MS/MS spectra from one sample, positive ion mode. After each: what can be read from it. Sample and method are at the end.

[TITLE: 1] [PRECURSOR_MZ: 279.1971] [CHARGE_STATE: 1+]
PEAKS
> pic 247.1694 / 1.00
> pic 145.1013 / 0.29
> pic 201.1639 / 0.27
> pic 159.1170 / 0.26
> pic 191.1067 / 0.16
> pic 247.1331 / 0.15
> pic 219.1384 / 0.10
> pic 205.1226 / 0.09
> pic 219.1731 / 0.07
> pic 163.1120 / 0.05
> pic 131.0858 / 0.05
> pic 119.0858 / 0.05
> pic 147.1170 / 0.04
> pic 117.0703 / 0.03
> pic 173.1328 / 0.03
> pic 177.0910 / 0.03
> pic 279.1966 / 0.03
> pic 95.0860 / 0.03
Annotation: Ion formula C17H27O3+; adduct and structure open. Estimated probability 1.00. Observed at 373 s.
Peaks:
- 119.0858 = C9H11+
- 131.0858 = C10H11+
- 145.1013 = C11H13+
- 159.1170 = C12H15+
- 163.1120 = C11H15O+
- 191.1067 = C12H15O2+ (C5H12O lost)
- 201.1639 = C15H21+ (C2H6O3 lost)
- 205.1226 = C13H17O2+ (C4H10O lost)
- 219.1384 = C14H19O2+ (C3H8O lost)
- 247.1694 = C16H23O2+ (CH4O lost)
- 279.1966 = precursor

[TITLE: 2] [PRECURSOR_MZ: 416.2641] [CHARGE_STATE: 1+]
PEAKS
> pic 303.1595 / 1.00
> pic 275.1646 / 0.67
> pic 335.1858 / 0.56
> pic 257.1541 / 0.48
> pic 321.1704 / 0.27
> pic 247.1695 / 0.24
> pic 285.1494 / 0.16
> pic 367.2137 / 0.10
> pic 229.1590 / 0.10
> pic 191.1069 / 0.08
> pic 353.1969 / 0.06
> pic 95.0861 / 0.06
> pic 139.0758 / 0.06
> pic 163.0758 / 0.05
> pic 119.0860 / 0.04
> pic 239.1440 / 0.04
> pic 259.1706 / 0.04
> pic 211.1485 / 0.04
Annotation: Not annotated. Observed at 367 s.

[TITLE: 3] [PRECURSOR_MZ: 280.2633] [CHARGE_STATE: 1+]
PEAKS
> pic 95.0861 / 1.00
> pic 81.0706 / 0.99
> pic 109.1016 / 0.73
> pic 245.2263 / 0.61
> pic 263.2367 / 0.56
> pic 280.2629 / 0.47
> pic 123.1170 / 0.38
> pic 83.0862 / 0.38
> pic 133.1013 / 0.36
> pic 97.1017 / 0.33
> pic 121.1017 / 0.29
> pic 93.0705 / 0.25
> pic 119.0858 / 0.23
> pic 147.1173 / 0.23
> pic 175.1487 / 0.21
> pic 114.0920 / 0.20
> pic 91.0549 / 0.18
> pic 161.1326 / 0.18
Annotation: Ion formula C18H34NO+; adduct and structure open. Likely class: Fatty Acyls. Estimated probability 0.99. Observed at 392 s.
Peaks:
- 81.0706 = C6H9+
- 83.0862 = C6H11+
- 91.0549 = C7H7+
- 93.0705 = C7H9+
- 95.0861 = C7H11+
- 97.1017 = C7H13+
- 109.1016 = C8H13+
- 114.0920 = C6H12NO+
- 119.0858 = C9H11+
- 121.1017 = C9H13+
- 123.1170 = C9H15+
- 133.1013 = C10H13+
- 147.1173 = C11H15+
- 245.2263 = C18H29+ (H2O + NH3 lost)
- 263.2367 = C18H31O+ (NH3 lost)
- 280.2629 = precursor

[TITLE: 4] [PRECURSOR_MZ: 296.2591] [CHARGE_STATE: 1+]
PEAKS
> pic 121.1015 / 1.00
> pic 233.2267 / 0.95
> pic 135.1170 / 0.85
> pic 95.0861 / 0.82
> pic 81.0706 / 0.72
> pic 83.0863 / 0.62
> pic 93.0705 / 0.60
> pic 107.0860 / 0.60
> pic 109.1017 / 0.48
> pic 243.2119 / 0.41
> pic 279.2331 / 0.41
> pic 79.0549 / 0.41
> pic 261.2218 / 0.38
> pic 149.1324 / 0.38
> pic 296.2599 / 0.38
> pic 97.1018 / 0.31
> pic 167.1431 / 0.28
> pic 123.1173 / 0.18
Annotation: Ion formula C18H34NO2+; adduct and structure open. Estimated probability 0.98. Observed at 372 s.
Peaks:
- 79.0549 = C6H7+
- 81.0706 = C6H9+
- 83.0863 = C6H11+
- 93.0705 = C7H9+
- 95.0861 = C7H11+
- 97.1018 = C7H13+
- 107.0860 = C8H11+
- 109.1017 = C8H13+
- 121.1015 = C9H13+
- 123.1173 = C9H15+
- 135.1170 = C10H15+
- 149.1324 = C11H17+
- 167.1431 = C11H19O+
- 233.2267 = C17H29+ (CH5NO2 lost)
- 243.2119 = C18H27+ (2 H2O + NH3 lost)
- 261.2218 = C18H29O+ (H2O + NH3 lost)
- 279.2331 = C18H31O2+ (NH3 lost)
- 296.2599 = precursor

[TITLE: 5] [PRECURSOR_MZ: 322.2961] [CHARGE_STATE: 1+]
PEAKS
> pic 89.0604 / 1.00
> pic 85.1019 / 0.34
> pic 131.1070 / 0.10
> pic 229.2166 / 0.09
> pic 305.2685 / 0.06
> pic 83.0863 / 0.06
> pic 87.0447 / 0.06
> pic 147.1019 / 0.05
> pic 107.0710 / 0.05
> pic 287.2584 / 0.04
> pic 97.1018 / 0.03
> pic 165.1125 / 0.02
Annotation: C17H40NO4+; most likely C17H36O4 as [M+NH4]+. No structure assigned. Likely class: Organooxygen compounds. Estimated probability 0.99. Observed at 394 s.
Peaks:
- 83.0863 = C6H11+
- 85.1019 = C6H13+
- 87.0447 = C4H7O2+
- 107.0710 = C4H11O3+
- 131.1070 = C7H15O2+
- 147.1019 = C7H15O3+
- 229.2166 = C14H29O2+ (C3H11NO2 lost)
- 305.2685 = C17H37O4+ (NH3 lost)
Ranked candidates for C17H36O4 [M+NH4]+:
- CCCCCCCCCCOCCOCCOCC(C)O (in silico): 0.16
- none of these: 0.84

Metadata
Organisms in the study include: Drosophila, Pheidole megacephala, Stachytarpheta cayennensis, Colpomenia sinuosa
Acquired on: Q Exactive
Material: seawater dissolved organic matter
Extract: methanol (100%)
Method: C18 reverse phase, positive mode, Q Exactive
Latitude and longitude as deposited: 21.63 N, 158.04 W
Data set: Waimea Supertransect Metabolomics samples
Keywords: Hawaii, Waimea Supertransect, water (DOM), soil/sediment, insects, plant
